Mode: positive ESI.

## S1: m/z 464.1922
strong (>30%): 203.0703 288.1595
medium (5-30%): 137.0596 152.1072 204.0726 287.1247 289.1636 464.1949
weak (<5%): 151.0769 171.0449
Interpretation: Ion C23H30NO9+, likely [M+H]+ of C23H29NO9; structure open. Estimated probability 0.90. tR 230 s.
Structure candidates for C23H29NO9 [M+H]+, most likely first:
- COc1cc(C=CC=CC(=O)N2CCCCC2)ccc1OC1OC(C(=O)O)C(O)C(O)C1O (in silico): 22%
- not listed: 78%
Annotated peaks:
- 137.0596 C8H9O2+
- 152.1072 C9H14NO+
- 203.0703 C12H11O3+
- 288.1595 C17H22NO3+ (C6H8O6 lost)
- 464.1949 C23H30NO9+ (precursor)

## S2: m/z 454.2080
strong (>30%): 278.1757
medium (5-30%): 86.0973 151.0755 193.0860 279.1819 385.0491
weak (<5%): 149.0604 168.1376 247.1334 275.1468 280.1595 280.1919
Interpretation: Ion C22H32NO9+, likely [M+H]+ of C22H31NO9; structure open. Likely class: Organooxygen compounds. Estimated probability 0.94. tR 230 s.
Structure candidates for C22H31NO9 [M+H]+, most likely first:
- O=C(O)C1OC(Oc2cc(CCCCC(=O)N3CCCCC3)ccc2O)C(O)C(O)C1O (in silico): 12%
- O=C(O)C1OC(Oc2ccc(CCCCC(=O)N3CCCCC3)cc2O)C(O)C(O)C1O (in silico): 10%
- not listed: 78%
Annotated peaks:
- 86.0973 C5H12N+
- 151.0755 C9H11O2+
- 168.1376 C10H18NO+
- 193.0860 C11H13O3+
- 275.1468 C13H23O6+ (C9H9NO3 lost)
- 278.1757 C16H24NO3+ (C6H8O6 lost)

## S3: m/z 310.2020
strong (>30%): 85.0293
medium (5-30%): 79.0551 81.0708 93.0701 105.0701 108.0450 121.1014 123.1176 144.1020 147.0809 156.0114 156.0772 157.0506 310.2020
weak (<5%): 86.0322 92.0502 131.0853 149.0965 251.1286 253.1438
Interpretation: CAR 10:3, C17H27NO4, [M+H]+; acylcarnitine by its class-specific fragments. tR 232 s.
Annotated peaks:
- 79.0551 C6H7+
- 81.0708 C6H9+
- 85.0293 C4H5O2+
- 92.0502 C6H6N+
- 93.0701 C7H9+
- 105.0701 C8H9+
- 108.0450 C6H6NO+
- 121.1014 C9H13+ (C8H15NO4 lost)
- 123.1176 C9H15+ (C8H13NO4 lost)
- 131.0853 C10H11+ (C7H17NO4 lost)
- 144.1020 C7H14NO2+ (C10H14O2 lost)
- 147.0809 C10H11O+ (C7H17NO3 lost)
- 149.0965 C10H13O+ (C7H15NO3 lost)
- 157.0506 C7H9O4+ (C10H19N lost)
- 251.1286 C14H19O4+ (C3H9N lost)
- 310.2020 C17H28NO4+ (precursor)

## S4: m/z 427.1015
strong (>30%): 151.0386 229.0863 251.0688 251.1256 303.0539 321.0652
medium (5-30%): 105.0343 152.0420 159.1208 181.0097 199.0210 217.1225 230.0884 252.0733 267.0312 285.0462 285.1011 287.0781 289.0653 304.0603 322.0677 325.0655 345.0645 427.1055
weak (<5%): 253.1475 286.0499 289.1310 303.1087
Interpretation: Ion C20H20NaO9+, likely [M+Na]+ of C20H20O9; structure open. Estimated probability 0.93. tR 232 s.
Structure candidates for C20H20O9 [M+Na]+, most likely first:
- COc1ccc(C(=O)c2ccccc2)c(OC2OC(C(=O)O)C(O)C(O)C2O)c1 (in silico): 15%
- not listed: 85%
Annotated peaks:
- 105.0343 C7H5O+
- 151.0386 C8H7O3+
- 181.0097 C6H6NaO5+
- 199.0210 C6H8NaO6+
- 217.1225 C14H17O2+
- 229.0863 C14H13O3+ (C6H7NaO6 lost)
- 251.0688 C14H12NaO3+ (C6H8O6 lost)
- 287.0781 C12H15O8+ (C8H5NaO lost)

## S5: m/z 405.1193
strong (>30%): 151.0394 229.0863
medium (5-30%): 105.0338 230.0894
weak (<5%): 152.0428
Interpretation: Ion C20H21O9+, likely [M+H]+ of C20H20O9; structure open. Estimated probability 0.99. tR 233 s.
Structure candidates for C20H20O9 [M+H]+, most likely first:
- COc1ccc(C(=O)c2ccccc2)c(OC2OC(C(=O)O)C(O)C(O)C2O)c1 (in silico): 20%
- not listed: 80%
Annotated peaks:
- 105.0338 C7H5O+
- 151.0394 C8H7O3+
- 229.0863 C14H13O3+ (C6H8O6 lost)

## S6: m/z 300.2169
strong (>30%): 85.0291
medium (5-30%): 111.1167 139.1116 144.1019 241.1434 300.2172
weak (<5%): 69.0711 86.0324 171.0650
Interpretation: [M+H]+ of CAR 9:1, C16H29NO4 (rule-based lipid annotation). tR 235 s.
Annotated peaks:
- 69.0711 C5H9+
- 85.0291 C4H5O2+
- 111.1167 C8H15+ (C8H15NO4 lost)
- 139.1116 C9H15O+ (C7H15NO3 lost)
- 144.1019 C7H14NO2+ (C9H16O2 lost)
- 171.0650 C8H11O4+ (C8H19N lost)
- 241.1434 C13H21O4+ (C3H9N lost)
- 300.2172 C16H30NO4+ (precursor)

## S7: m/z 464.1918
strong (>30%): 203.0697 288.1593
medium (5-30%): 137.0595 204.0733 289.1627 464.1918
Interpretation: Ion C23H30NO9+, likely [M+H]+ of C23H29NO9; structure open. Likely class: Organooxygen compounds. Estimated probability 0.97. tR 235 s.
Structure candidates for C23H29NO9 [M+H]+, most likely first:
- COc1cc(C=CC=CC(=O)N2CCCCC2)ccc1OC1OC(C(=O)O)C(O)C(O)C1O (in silico): 21%
- COc1ccc(C=CC=CC(=O)N2CCCCC2)cc1OC1OC(C(=O)O)C(O)C(O)C1O (in silico): 3%
- not listed: 76%
Annotated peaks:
- 137.0595 C8H9O2+
- 203.0697 C12H11O3+
- 288.1593 C17H22NO3+ (C6H8O6 lost)
- 464.1918 C23H30NO9+ (precursor)

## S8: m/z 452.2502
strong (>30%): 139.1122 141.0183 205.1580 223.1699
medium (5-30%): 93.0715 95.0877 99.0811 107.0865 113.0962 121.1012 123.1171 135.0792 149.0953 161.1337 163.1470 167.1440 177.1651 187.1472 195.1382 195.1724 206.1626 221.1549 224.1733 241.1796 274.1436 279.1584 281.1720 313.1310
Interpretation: Ion C20H38NO10+, likely [M+NH4]+ of C20H34O10; structure open. Estimated probability 0.92. tR 242 s.
Annotated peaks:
- 99.0811 C6H11O+
- 107.0865 C8H11+
- 113.0962 C7H13O+
- 121.1012 C9H13+
- 123.1171 C9H15+
- 135.0792 C9H11O+
- 139.1122 C9H15O+
- 141.0183 C6H5O4+
- 149.0953 C10H13O+
- 161.1337 C12H17+
- 163.1470 C12H19+
- 167.1440 C11H19O+
- 177.1651 C13H21+
- 187.1472 C14H19+
- 195.1382 C12H19O2+
- 205.1580 C14H21O+
- 221.1549 C14H21O2+
- 223.1699 C14H23O2+
- 241.1796 C14H25O3+

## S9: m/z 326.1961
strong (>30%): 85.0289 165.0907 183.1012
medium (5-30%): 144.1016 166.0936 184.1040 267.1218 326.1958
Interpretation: [M+H]+ of CAR 10:3;O, C17H27NO5 (rule-based lipid annotation). tR 250 s.
Annotated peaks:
- 85.0289 C4H5O2+
- 144.1016 C7H14NO2+ (C10H14O3 lost)
- 165.0907 C10H13O2+ (C7H15NO3 lost)
- 183.1012 C10H15O3+ (C7H13NO2 lost)
- 267.1218 C14H19O5+ (C3H9N lost)
- 326.1958 C17H28NO5+ (precursor)

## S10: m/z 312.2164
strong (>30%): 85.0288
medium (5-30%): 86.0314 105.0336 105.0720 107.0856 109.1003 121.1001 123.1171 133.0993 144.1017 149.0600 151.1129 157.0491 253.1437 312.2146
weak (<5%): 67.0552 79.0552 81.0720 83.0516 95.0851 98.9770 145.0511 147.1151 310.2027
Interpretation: [M+H]+ of CAR 10:2, C17H29NO4 (rule-based lipid annotation). tR 250 s.
Annotated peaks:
- 67.0552 C5H7+
- 85.0288 C4H5O2+
- 95.0851 C7H11+
- 105.0336 C7H5O+
- 107.0856 C8H11+
- 109.1003 C8H13+
- 121.1001 C9H13+ (C8H17NO4 lost)
- 123.1171 C9H15+ (C8H15NO4 lost)
- 144.1017 C7H14NO2+ (C10H16O2 lost)
- 149.0600 C9H9O2+ (C8H21NO2 lost)
- 151.1129 C10H15O+ (C7H15NO3 lost)
- 157.0491 C7H9O4+ (C10H21N lost)
- 253.1437 C14H21O4+ (C3H9N lost)
- 312.2146 C17H30NO4+ (precursor)

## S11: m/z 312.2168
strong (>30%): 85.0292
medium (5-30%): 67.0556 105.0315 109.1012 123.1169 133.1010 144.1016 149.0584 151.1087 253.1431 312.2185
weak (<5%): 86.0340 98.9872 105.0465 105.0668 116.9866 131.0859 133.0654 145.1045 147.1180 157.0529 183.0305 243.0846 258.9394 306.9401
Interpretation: Level 3: CAR 10:2 | C17H29NO4 | [M+H]+. tR 252 s.
Annotated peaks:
- 67.0556 C5H7+
- 85.0292 C4H5O2+
- 109.1012 C8H13+
- 123.1169 C9H15+ (C8H15NO4 lost)
- 133.1010 C10H13+ (C7H17NO4 lost)
- 144.1016 C7H14NO2+ (C10H16O2 lost)
- 149.0584 C9H9O2+ (C8H21NO2 lost)
- 253.1431 C14H21O4+ (C3H9N lost)
- 312.2185 C17H30NO4+ (precursor)

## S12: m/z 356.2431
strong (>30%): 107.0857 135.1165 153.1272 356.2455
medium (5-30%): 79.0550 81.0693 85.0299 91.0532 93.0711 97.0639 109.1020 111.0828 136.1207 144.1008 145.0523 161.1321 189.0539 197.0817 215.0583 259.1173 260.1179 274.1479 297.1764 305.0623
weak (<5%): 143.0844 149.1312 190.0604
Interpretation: Ion formula C19H34NO5+; adduct and structure open. Estimated probability 0.99. tR 255 s.
Annotated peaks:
- 79.0550 C6H7+
- 81.0693 C6H9+
- 91.0532 C7H7+
- 93.0711 C7H9+
- 97.0639 C6H9O+
- 107.0857 C8H11+
- 109.1020 C8H13+
- 135.1165 C10H15+
- 143.0844 C11H11+
- 144.1008 C7H14NO2+
- 149.1312 C11H17+
- 153.1272 C10H17O+
- 161.1321 C12H17+ (C7H17NO5 lost)
- 189.0539 C11H9O3+ (C8H25NO2 lost)
- 197.0817 C10H13O4+ (C9H21NO lost)
- 356.2455 C19H34NO5+ (precursor)

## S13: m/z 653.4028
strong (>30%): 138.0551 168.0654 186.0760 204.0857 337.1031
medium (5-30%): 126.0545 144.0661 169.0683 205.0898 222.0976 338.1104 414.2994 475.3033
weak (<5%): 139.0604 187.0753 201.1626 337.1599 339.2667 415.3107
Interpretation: Ion C34H57N2O10+, likely [M+H]+ of C34H56N2O10; structure open. Likely class: Steroids and steroid derivatives. Estimated probability 0.92. tR 255 s.
Structure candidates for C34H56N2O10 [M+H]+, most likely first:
- CC(=O)NC1C(OC2CC3CC(O)CCC3(C)C3CCC4(C)C(C(C)CCC(=O)NCC(=O)O)CCC4C23)OC(CO)C(O)C1O: 30%
- CC(=O)NC1C(OC2CCC3(C)C(C2)CC(O)C2C3CCC3(C)C(C(C)CCC(=O)NCC(=O)O)CCC23)OC(CO)C(O)C1O: 23%
- CC(=O)NC1C(OC2CCC3(C)C(CCC4C3CC(O)C3(C)C(C(C)CCC(=O)NCC(=O)O)CCC43)C2)OC(CO)C(O)C1O: 8%
- not listed: 39%
Annotated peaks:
- 126.0545 C6H8NO2+
- 138.0551 C7H8NO2+
- 144.0661 C6H10NO3+
- 168.0654 C8H10NO3+
- 186.0760 C8H12NO4+
- 204.0857 C8H14NO5+
- 222.0976 C8H16NO6+
- 338.1104 C12H20NO10+
- 414.2994 C26H40NO3+

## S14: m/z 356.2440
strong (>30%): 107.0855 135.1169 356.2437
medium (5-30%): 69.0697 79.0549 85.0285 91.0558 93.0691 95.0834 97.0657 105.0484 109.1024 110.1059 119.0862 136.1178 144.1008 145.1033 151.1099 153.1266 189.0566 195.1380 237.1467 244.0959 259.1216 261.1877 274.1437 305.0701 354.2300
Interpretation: Ion formula C19H34NO5+; adduct and structure open. Estimated probability 0.99. tR 256 s.
Annotated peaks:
- 69.0697 C5H9+
- 79.0549 C6H7+
- 85.0285 C4H5O2+
- 93.0691 C7H9+
- 97.0657 C6H9O+
- 107.0855 C8H11+
- 109.1024 C8H13+
- 119.0862 C9H11+
- 135.1169 C10H15+
- 144.1008 C7H14NO2+
- 153.1266 C10H17O+
- 195.1380 C12H19O2+ (C7H15NO3 lost)
- 237.1467 C14H21O3+ (C5H13NO2 lost)
- 356.2437 C19H34NO5+ (precursor)

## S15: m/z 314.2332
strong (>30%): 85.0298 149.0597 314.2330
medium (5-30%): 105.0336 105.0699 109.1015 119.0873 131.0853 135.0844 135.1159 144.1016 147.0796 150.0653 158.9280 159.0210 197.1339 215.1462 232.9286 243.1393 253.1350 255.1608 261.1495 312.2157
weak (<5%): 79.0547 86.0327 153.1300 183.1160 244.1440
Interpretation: Level 3: CAR 10:1 | C17H31NO4 | [M+H]+. tR 257 s.
Annotated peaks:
- 79.0547 C6H7+
- 105.0336 C7H5O+
- 105.0699 C8H9+
- 109.1015 C8H13+
- 131.0853 C10H11+ (C7H21NO4 lost)
- 135.1159 C10H15+ (C7H17NO4 lost)
- 144.1016 C7H14NO2+ (C10H18O2 lost)
- 147.0796 C10H11O+ (C7H21NO3 lost)
- 149.0597 C9H9O2+ (C8H23NO2 lost)
- 183.1160 C14H15+ (C3H17NO4 lost)
- 197.1339 C15H17+ (C2H15NO4 lost)
- 255.1608 C14H23O4+ (C3H9N lost)
- 314.2330 C17H32NO4+ (precursor)

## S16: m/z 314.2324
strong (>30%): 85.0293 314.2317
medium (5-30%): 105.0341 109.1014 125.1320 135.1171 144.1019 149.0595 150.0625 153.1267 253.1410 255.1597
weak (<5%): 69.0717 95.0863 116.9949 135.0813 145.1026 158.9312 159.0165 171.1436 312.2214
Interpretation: Lipid: CAR 10:1 (C17H31NO4, [M+H]+). tR 258 s.
Annotated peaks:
- 85.0293 C4H5O2+
- 105.0341 C7H5O+
- 109.1014 C8H13+
- 125.1320 C9H17+ (C8H15NO4 lost)
- 135.1171 C10H15+ (C7H17NO4 lost)
- 144.1019 C7H14NO2+ (C10H18O2 lost)
- 149.0595 C9H9O2+ (C8H23NO2 lost)
- 153.1267 C10H17O+ (C7H15NO3 lost)
- 255.1597 C14H23O4+ (C3H9N lost)
- 314.2317 C17H32NO4+ (precursor)

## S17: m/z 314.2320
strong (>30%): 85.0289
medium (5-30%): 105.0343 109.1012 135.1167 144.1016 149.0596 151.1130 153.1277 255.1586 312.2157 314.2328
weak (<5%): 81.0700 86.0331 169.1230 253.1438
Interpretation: acylcarnitine; CAR 10:1; C17H31NO4; [M+H]+. tR 259 s.
Annotated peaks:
- 81.0700 C6H9+
- 85.0289 C4H5O2+
- 105.0343 C7H5O+
- 109.1012 C8H13+
- 135.1167 C10H15+ (C7H17NO4 lost)
- 144.1016 C7H14NO2+ (C10H18O2 lost)
- 149.0596 C9H9O2+ (C8H23NO2 lost)
- 151.1130 C10H15O+ (C7H17NO3 lost)
- 153.1277 C10H17O+ (C7H15NO3 lost)
- 255.1586 C14H23O4+ (C3H9N lost)
- 314.2328 C17H32NO4+ (precursor)

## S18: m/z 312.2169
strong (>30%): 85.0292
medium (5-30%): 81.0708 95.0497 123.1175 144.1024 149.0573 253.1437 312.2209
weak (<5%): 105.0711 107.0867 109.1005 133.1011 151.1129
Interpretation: Fragments are those of a acylcarnitine. Mass fits CAR 10:2, C17H29NO4, as [M+H]+. tR 263 s.
Annotated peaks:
- 81.0708 C6H9+
- 85.0292 C4H5O2+
- 95.0497 C6H7O+
- 123.1175 C9H15+ (C8H15NO4 lost)
- 144.1024 C7H14NO2+ (C10H16O2 lost)
- 253.1437 C14H21O4+ (C3H9N lost)

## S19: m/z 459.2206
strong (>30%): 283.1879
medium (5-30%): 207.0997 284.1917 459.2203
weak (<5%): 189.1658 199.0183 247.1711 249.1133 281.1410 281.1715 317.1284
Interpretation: Ion C20H36NaO10+, likely [M+Na]+ of C20H36O10; structure open. Estimated probability 0.94. tR 265 s.
Annotated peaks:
- 207.0997 C10H16NaO3+
- 281.1715 C14H26NaO4+ (C6H10O6 lost)
- 283.1879 C14H28NaO4+ (C6H8O6 lost)
- 459.2203 C20H36NaO10+ (precursor)

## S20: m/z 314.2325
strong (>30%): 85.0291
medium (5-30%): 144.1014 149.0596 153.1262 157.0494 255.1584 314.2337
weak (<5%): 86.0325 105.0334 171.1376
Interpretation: Level 3: CAR 10:1 | C17H31NO4 | [M+H]+. tR 266 s.
Annotated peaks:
- 85.0291 C4H5O2+
- 144.1014 C7H14NO2+ (C10H18O2 lost)
- 149.0596 C9H9O2+ (C8H23NO2 lost)
- 153.1262 C10H17O+ (C7H15NO3 lost)
- 157.0494 C7H9O4+ (C10H23N lost)
- 171.1376 C10H19O2+ (C7H13NO2 lost)
- 255.1584 C14H23O4+ (C3H9N lost)
- 314.2337 C17H32NO4+ (precursor)

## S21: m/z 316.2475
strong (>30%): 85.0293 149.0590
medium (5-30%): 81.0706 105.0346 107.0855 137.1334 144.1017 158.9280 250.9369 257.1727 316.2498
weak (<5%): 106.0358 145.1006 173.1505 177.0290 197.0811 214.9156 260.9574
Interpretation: Lipid: CAR 10:0 (C17H33NO4, [M+H]+). tR 277 s.
Annotated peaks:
- 81.0706 C6H9+
- 85.0293 C4H5O2+
- 105.0346 C7H5O+
- 107.0855 C8H11+
- 137.1334 C10H17+ (C7H17NO4 lost)
- 144.1017 C7H14NO2+ (C10H20O2 lost)
- 149.0590 C9H9O2+ (C8H25NO2 lost)
- 257.1727 C14H25O4+ (C3H9N lost)
- 316.2498 C17H34NO4+ (precursor)

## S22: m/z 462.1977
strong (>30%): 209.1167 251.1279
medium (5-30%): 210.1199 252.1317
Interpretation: Ion C20H32NO11+, likely [M+NH4]+ of C20H28O11; structure open. Estimated probability 0.99. tR 282 s.
Annotated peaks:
- 209.1167 C12H17O3+
- 251.1279 C14H19O4+

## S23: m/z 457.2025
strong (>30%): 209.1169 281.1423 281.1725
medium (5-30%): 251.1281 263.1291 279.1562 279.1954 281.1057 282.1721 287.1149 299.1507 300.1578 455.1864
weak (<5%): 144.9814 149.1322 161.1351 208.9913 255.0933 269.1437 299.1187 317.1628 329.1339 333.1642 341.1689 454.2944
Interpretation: Ion C20H34NaO10+, likely [M+Na]+ of C20H34O10; structure open. Likely class: Fatty Acyls. This ion alone may not settle the call. Estimated probability 0.93. tR 283 s.
Annotated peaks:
- 209.1169 C12H17O3+
- 251.1281 C14H19O4+
- 279.1562 C14H24NaO4+ (C6H10O6 lost)
- 281.1725 C14H26NaO4+ (C6H8O6 lost)
- 287.1149 C13H19O7+ (C7H15NaO3 lost)
- 299.1507 C15H23O6+ (C5H11NaO4 lost)

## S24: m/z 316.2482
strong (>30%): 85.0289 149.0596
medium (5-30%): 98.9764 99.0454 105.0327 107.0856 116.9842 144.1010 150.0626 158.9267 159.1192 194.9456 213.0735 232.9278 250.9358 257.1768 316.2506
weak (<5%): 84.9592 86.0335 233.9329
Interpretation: Level 3: CAR 10:0 | C17H33NO4 | [M+H]+. tR 284 s.
Annotated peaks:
- 85.0289 C4H5O2+
- 99.0454 C5H7O2+
- 105.0327 C7H5O+
- 107.0856 C8H11+
- 144.1010 C7H14NO2+ (C10H20O2 lost)
- 149.0596 C9H9O2+ (C8H25NO2 lost)
- 257.1768 C14H25O4+ (C3H9N lost)
- 316.2506 C17H34NO4+ (precursor)

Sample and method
Sample origin: Homo sapiens
Mass spectrometer: impact
Study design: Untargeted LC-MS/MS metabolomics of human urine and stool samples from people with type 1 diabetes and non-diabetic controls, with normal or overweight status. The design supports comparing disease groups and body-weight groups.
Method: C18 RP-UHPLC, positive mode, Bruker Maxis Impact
Material: Urine
Clinical group: type 1 diabetes
Study: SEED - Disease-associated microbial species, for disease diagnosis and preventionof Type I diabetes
